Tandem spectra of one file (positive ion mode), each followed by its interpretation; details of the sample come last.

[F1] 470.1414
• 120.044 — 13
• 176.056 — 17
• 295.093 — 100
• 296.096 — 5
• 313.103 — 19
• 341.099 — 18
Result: C20H20N7O7+; most likely C20H19N7O7 as [M+H]+. No structure assigned. Likely class: Carboxylic acids and derivatives. Estimated probability 0.98. tR 1.7 min.
Peak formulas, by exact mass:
120.044: C7H6NO+
176.056: C7H6N5O+
341.099: C15H13N6O4+
Ranked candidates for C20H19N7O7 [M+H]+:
N=c1nc(O)c2nc(CN(C=O)c3ccc(C(=O)NC(CCC(=O)O)C(=O)O)cc3)cnc2[nH]1 0.45
something else 0.55

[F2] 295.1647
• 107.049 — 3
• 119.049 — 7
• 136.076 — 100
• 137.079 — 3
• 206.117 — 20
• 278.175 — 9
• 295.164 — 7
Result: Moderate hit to H-Tyr-Ile-OH, CCC(C)C(NC(=O)C(N)Cc1ccc(O)cc1)C(=O)O; C15H22N2O4 as [M+H]+. The formula is firmer than the structure. Could also be H-Tyr-Leu-OH (CC(C)CC(NC(=O)C(N)Cc1ccc(O)cc1)C(=O)O). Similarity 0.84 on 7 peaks. tR 1.8 min.
Peak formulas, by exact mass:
119.049: C8H7O+
136.076: C8H10NO+
295.164: precursor

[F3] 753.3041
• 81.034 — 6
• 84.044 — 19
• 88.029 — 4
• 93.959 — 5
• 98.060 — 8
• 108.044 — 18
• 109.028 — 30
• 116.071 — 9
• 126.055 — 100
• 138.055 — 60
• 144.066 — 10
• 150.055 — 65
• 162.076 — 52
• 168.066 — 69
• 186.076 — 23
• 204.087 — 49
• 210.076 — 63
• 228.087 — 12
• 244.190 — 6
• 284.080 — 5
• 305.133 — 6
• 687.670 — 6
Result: Level 3: related to the [M+H]+ ion of (NAG)(DAM)-Ae, CC(=O)NC1C(OC2C(COC(C)=O)OC(O)C(NC(C)=O)C2OC(C)C(=O)NC(C)C(=O)NC(CCC(=O)O)C(=O)O)OC(CO)C(O)C1O, with +CH2 (+14.0157 Da). So [M+H]+ of C30H48N4O18. Treat the relationship as a lead only. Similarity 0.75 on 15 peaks. tR 2.2 min.
Peak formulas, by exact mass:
84.044: C4H6NO+
98.060: C5H8NO+
108.044: C6H6NO+
109.028: C6H5O2+
116.071: C5H10NO2+
126.055: C6H8NO2+
138.055: C7H8NO2+
144.066: C6H10NO3+
150.055: C8H8NO2+
162.076: C6H12NO4+
168.066: C8H10NO3+
186.076: C8H12NO4+
210.076: C10H12NO4+
228.087: C10H14NO5+

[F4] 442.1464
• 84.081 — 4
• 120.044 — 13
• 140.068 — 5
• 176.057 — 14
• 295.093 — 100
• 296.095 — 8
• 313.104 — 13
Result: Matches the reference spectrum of folic acid. Formula C19H19N7O6, ion [M+H]+, structure Nc1nc(=O)c2nc(CNc3ccc(C(=O)NC(CCC(=O)O)C(=O)O)cc3)cnc2[nH]1. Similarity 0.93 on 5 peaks. tR 2.2 min.
Peak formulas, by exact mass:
120.044: C7H6NO+
176.057: C7H6N5O+
313.104: C14H13N6O3+

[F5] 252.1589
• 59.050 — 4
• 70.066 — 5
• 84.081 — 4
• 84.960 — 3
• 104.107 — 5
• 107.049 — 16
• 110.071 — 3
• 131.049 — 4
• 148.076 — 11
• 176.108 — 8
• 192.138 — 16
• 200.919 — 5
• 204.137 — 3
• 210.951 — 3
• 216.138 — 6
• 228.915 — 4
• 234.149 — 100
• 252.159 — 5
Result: The ion is C14H22NO3+. Estimated probability 0.99. tR 2.2 min.
Peak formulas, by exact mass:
70.066: C4H8N+
84.081: C5H10N+
104.107: C5H14NO+
107.049: C7H7O+
148.076: C9H10NO+
176.108: C11H14NO+
192.138: C12H18NO+
216.138: C14H18NO+
234.149: C14H20NO2+
252.159: precursor

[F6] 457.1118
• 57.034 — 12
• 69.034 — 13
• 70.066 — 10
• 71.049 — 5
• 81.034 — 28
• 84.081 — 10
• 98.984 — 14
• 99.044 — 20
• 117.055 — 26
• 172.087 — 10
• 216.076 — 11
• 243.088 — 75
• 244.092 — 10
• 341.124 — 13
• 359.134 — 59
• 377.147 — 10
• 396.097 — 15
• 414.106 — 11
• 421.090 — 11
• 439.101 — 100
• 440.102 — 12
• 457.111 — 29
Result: flavin mononucleotide, C17H21N4O9P, [M+H]+, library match (level 2). SMILES Cc1cc2nc3c(=O)[nH]c(=O)nc-3n(CC(O)C(O)C(O)COP(=O)(O)O)c2cc1C. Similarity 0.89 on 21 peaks. tR 2.2 min.
Peak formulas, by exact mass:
57.034: C3H5O+
69.034: C4H5O+
70.066: C4H8N+
71.049: C4H7O+
81.034: C5H5O+
84.081: C5H10N+
98.984: H4O4P+
99.044: C5H7O2+
117.055: C5H9O3+
172.087: C10H10N3+
216.076: C11H10N3O2+
359.134: C17H19N4O5+
377.147: C17H21N4O6+
396.097: C16H19N3O7P+
414.106: C16H21N3O8P+
421.090: C17H18N4O7P+
439.101: C17H20N4O8P+
457.111: precursor

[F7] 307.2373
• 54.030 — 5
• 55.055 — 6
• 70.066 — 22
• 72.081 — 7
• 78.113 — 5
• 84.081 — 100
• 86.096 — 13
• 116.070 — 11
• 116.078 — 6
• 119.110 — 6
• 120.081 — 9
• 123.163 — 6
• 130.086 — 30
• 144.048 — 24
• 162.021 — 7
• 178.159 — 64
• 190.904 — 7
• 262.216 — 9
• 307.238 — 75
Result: The ion is C18H31N2O2+. Estimated probability 0.98. tR 2.5 min.
Peak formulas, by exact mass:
55.055: C4H7+
70.066: C4H8N+
72.081: C4H10N+
84.081: C5H10N+
86.096: C5H12N+
116.070: C5H10NO2+
120.081: C8H10N+
130.086: C6H12NO2+
178.159: C12H20N+
262.216: C17H28NO+
307.238: precursor

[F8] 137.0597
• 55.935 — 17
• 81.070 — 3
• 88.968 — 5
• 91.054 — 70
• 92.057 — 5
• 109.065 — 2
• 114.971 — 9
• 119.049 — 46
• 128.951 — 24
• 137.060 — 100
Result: C8H9O2+; most likely C8H8O2 as [M+H]+. No structure assigned. Estimated probability 0.98. tR 2.5 min.
Peak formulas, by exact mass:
91.054: C7H7+
119.049: C8H7O+
137.060: precursor
Ranked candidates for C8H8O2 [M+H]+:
Phenylacetic acid, O=C(O)Cc1ccccc1 0.34
2'-Hydroxyacetophenone, CC(=O)c1ccccc1O 0.05
3,4-Dihydroxystyrene, C=Cc1ccc(O)c(O)c1 0.04
something else 0.57

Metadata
Source: Mus musculus
MS platform: Q Exactive
Study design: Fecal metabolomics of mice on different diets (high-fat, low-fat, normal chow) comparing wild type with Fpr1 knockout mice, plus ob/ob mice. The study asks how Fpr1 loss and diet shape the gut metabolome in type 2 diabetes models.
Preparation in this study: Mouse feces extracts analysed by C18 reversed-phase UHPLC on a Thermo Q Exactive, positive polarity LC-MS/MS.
Run details: medium: normal chow diet; material: feces; genotype: Fpr1 knockout
Project: SEED - Fpr1
Accession: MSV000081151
